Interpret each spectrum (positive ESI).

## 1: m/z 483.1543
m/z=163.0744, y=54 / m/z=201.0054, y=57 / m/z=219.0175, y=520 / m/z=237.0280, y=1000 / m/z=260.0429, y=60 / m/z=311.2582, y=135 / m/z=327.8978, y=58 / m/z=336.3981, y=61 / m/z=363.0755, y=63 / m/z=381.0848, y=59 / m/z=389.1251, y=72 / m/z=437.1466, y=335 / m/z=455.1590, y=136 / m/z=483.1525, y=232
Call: No annotation. RT 366 s.

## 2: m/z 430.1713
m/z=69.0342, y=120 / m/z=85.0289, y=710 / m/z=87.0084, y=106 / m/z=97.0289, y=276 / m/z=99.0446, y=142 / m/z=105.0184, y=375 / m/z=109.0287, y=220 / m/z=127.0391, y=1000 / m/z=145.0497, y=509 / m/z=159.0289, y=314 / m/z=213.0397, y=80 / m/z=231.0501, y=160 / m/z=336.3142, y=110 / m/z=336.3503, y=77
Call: Likely formula C19H24O10 ([M+NH4]+, ion C19H28NO10+). Confidence 0.96. RT 329 s.
Fragment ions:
- 69.0342 C4H5O+
- 85.0289 C4H5O2+
- 87.0084 C3H3O3+
- 97.0289 C5H5O2+
- 99.0446 C5H7O2+
- 105.0184 C3H5O4+
- 109.0287 C6H5O2+
- 127.0391 C6H7O3+
- 145.0497 C6H9O4+
- 159.0289 C6H7O5+
- 213.0397 C9H9O6+
- 231.0501 C9H11O7+ (loss of C10H17NO3)
Possible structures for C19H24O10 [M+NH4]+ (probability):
- 26% C=CCc1ccc(OC2OC(COC(=O)CC(=O)O)C(O)C(O)C2O)c(OC)c1
- 74% other

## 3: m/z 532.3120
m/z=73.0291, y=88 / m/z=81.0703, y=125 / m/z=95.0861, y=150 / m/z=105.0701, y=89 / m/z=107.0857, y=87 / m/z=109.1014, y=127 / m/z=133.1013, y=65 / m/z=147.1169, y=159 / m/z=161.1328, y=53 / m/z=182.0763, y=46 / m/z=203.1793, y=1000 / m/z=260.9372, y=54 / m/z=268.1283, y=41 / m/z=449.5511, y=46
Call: Likely formula C26H42O10 ([M+NH4]+, ion C26H46NO10+). Confidence 0.92. RT 394 s.
Fragment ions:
- 73.0291 C3H5O2+
- 81.0703 C6H9+
- 95.0861 C7H11+
- 105.0701 C8H9+
- 107.0857 C8H11+
- 109.1014 C8H13+
- 133.1013 C10H13+
- 147.1169 C11H15+
- 161.1328 C12H17+
- 203.1793 C15H23+

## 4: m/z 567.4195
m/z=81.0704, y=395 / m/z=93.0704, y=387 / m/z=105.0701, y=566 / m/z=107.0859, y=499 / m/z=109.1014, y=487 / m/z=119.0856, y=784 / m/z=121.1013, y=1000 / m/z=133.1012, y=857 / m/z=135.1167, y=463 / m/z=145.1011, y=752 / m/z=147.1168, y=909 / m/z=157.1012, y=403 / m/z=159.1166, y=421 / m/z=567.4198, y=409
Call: Likely formula C40H54O2 ([M+H]+, ion C40H55O2+). Confidence 0.84. RT 481 s.
Fragment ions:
- 81.0704 C6H9+
- 93.0704 C7H9+
- 105.0701 C8H9+
- 107.0859 C8H11+
- 109.1014 C8H13+
- 119.0856 C9H11+
- 121.1013 C9H13+
- 133.1012 C10H13+
- 135.1167 C10H15+
- 145.1011 C11H13+
- 147.1168 C11H15+
- 157.1012 C12H13+
- 159.1166 C12H15+
- 567.4198 C40H55O2+ precursor
Possible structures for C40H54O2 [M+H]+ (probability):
- 11% Diatoxanthin, CC(C#CC1=C(C)CC(O)CC1(C)C)=CC=CC(C)=CC=CC=C(C)C=CC=C(C)C=CC1=C(C)CC(O)CC1(C)C
- 89% other

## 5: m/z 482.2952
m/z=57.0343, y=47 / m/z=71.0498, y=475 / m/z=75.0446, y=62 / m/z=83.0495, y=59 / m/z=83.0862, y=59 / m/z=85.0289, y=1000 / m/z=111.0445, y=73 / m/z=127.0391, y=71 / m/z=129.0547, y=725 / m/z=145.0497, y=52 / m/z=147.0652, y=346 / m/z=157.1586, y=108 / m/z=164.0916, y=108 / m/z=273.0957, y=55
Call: Likely formula C22H40O10 ([M+NH4]+, ion C22H44NO10+). Confidence 0.99. RT 346 s.
Fragment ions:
- 57.0343 C3H5O+
- 71.0498 C4H7O+
- 75.0446 C3H7O2+
- 83.0495 C5H7O+
- 83.0862 C6H11+
- 85.0289 C4H5O2+
- 111.0445 C6H7O2+
- 127.0391 C6H7O3+
- 129.0547 C6H9O3+
- 145.0497 C6H9O4+
- 147.0652 C6H11O4+
- 157.1586 C10H21O+
- 164.0916 C6H14NO4+

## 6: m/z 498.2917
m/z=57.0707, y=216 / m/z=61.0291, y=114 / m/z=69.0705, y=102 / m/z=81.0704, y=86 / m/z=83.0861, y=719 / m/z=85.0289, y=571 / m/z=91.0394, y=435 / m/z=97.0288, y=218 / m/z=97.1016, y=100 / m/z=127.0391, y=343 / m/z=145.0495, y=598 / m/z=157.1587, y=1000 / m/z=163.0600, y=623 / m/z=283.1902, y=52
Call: Likely formula C22H40O11 ([M+NH4]+, ion C22H44NO11+). Confidence 0.99. RT 325 s.
Fragment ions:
- 57.0707 C4H9+
- 61.0291 C2H5O2+
- 69.0705 C5H9+
- 81.0704 C6H9+
- 83.0861 C6H11+
- 85.0289 C4H5O2+
- 91.0394 C3H7O3+
- 97.0288 C5H5O2+
- 97.1016 C7H13+
- 127.0391 C6H7O3+
- 145.0495 C6H9O4+
- 157.1587 C10H21O+
- 163.0600 C6H11O5+
Possible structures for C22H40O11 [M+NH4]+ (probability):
- 8% CC(C)=CCCC(C)CCOC1OC(CO)C(OC2OC(CO)C(O)C(O)C2O)C(O)C1O
- 4% CC1CCC(C(C)C)C(OC2OC(CO)C(O)C(O)C2OC2OC(CO)C(O)C(O)C2O)C1
- 88% other

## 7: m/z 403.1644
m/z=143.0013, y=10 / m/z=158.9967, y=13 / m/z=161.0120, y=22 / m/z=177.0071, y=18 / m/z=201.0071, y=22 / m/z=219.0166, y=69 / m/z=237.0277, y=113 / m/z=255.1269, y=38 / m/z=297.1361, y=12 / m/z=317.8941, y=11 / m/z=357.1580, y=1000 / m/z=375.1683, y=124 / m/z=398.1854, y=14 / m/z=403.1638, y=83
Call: Not annotated. RT 372 s.

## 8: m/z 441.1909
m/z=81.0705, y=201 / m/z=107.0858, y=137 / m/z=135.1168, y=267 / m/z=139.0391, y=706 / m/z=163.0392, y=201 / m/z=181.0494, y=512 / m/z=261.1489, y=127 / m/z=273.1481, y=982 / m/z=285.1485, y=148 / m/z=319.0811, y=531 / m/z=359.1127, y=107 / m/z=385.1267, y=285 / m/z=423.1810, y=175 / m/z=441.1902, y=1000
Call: The ion is C25H29O7+. Confidence 0.93. RT 399 s.
Fragment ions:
- 81.0705 C6H9+
- 107.0858 C8H11+
- 135.1168 C10H15+
- 139.0391 C7H7O3+
- 163.0392 C9H7O3+
- 181.0494 C9H9O4+
- 261.1489 C16H21O3+ (loss of C9H8O4)
- 273.1481 C17H21O3+ (loss of C8H8O4)
- 285.1485 C18H21O3+ (loss of C7H8O4)
- 319.0811 C16H15O7+ (loss of C9H14)
- 359.1127 C19H19O7+ (loss of C6H10)
- 423.1810 C25H27O6+ (loss of H2O)
- 441.1902 C25H29O7+ precursor

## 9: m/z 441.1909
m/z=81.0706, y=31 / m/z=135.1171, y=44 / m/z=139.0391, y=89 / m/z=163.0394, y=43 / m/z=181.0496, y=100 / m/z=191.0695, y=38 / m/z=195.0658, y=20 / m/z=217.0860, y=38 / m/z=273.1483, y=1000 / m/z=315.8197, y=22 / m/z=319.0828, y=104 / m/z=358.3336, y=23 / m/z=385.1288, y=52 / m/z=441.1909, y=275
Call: Likely formula C25H28O7 ([M+H]+, ion C25H29O7+). Confidence 0.75. RT 429 s.
Fragment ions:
- 135.1171 C10H15+
- 139.0391 C7H7O3+
- 163.0394 C9H7O3+
- 181.0496 C9H9O4+
- 273.1483 C17H21O3+ (loss of C8H8O4)
- 319.0828 C16H15O7+ (loss of C9H14)
- 385.1288 C21H21O7+ (loss of C4H8)
- 441.1909 C25H29O7+ precursor

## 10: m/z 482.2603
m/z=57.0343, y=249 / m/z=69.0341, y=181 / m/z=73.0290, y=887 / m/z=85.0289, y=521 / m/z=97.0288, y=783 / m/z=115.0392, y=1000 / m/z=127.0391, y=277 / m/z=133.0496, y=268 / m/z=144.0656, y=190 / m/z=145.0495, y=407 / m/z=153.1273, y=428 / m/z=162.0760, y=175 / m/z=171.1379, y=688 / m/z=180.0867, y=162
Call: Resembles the [M+NH4]+ spectrum of 1-Octen-3-yl primeveroside (C=CC(CCCCC)OC1OC(COC2OCC(O)C(O)C2O)C(O)C(O)C1O, m/z 440.2490); the precursor differs by +C2H2O. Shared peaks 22, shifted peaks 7. So [M+NH4]+ of C21H36O11. The scaffold is a hypothesis. RT 341 s.
Fragment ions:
- 57.0343 C3H5O+
- 69.0341 C4H5O+
- 73.0290 C3H5O2+
- 85.0289 C4H5O2+
- 97.0288 C5H5O2+
- 115.0392 C5H7O3+
- 127.0391 C6H7O3+
- 133.0496 C5H9O4+
- 145.0495 C6H9O4+
- 153.1273 C10H17O+
- 180.0867 C6H14NO5+

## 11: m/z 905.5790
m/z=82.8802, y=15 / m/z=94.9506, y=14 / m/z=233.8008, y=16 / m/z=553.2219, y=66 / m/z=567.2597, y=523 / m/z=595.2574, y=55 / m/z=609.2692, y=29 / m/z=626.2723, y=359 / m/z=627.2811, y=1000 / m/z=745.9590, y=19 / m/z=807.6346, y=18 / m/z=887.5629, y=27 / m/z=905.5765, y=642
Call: Unassigned. RT 467 s.

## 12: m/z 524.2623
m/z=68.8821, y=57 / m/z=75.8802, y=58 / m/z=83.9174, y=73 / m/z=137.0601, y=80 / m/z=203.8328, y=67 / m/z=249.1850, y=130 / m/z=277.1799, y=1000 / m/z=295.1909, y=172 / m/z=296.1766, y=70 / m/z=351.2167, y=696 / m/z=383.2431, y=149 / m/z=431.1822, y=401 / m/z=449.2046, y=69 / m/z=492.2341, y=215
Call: The ion is C23H43NO10P+. This ion alone may not settle the call. Confidence 0.94. RT 376 s.
Fragment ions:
- 137.0601 C8H9O2+
- 249.1850 C16H25O2+
- 277.1799 C17H25O3+
- 295.1909 C17H27O4+
- 351.2167 C20H31O5+ (loss of C3H12NO5P)
- 383.2431 C21H35O6+ (loss of C2H8NO4P)
- 431.1822 C20H32O8P+ (loss of C3H11NO2)

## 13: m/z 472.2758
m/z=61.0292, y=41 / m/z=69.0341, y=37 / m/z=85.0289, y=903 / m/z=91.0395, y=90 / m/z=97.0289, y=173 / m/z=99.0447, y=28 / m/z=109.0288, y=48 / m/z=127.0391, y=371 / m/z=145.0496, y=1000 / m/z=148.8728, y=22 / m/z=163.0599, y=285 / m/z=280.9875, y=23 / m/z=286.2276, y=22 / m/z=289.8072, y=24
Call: Likely formula C20H38O11 ([M+NH4]+, ion C20H42NO11+). Confidence 0.98. RT 317 s.
Fragment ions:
- 61.0292 C2H5O2+
- 85.0289 C4H5O2+
- 91.0395 C3H7O3+
- 97.0289 C5H5O2+
- 109.0288 C6H5O2+
- 127.0391 C6H7O3+
- 145.0496 C6H9O4+
- 163.0599 C6H11O5+
Possible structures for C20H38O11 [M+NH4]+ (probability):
- 18% CCCCCCCCOC1OC(CO)C(OC2OC(CO)C(O)C(O)C2O)C(O)C1O
- 82% other

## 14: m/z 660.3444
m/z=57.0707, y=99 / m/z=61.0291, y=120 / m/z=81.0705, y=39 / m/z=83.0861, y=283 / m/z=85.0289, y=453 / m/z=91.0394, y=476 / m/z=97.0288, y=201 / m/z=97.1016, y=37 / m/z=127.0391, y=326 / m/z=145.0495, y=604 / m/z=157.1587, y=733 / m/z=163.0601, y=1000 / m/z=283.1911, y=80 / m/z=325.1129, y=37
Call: Likely formula C28H50O16 ([M+NH4]+, ion C28H54NO16+). Confidence 0.98. RT 304 s.
Fragment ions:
- 57.0707 C4H9+
- 61.0291 C2H5O2+
- 83.0861 C6H11+
- 85.0289 C4H5O2+
- 91.0394 C3H7O3+
- 97.0288 C5H5O2+
- 127.0391 C6H7O3+
- 145.0495 C6H9O4+
- 157.1587 C10H21O+
- 163.0601 C6H11O5+
- 283.1911 C16H27O4+

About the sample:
Species: Pelargonium
Acquired on: Orbitrap Fusion
This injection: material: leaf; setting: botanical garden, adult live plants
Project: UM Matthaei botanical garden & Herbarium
Keywords: Plant peptides
Accession: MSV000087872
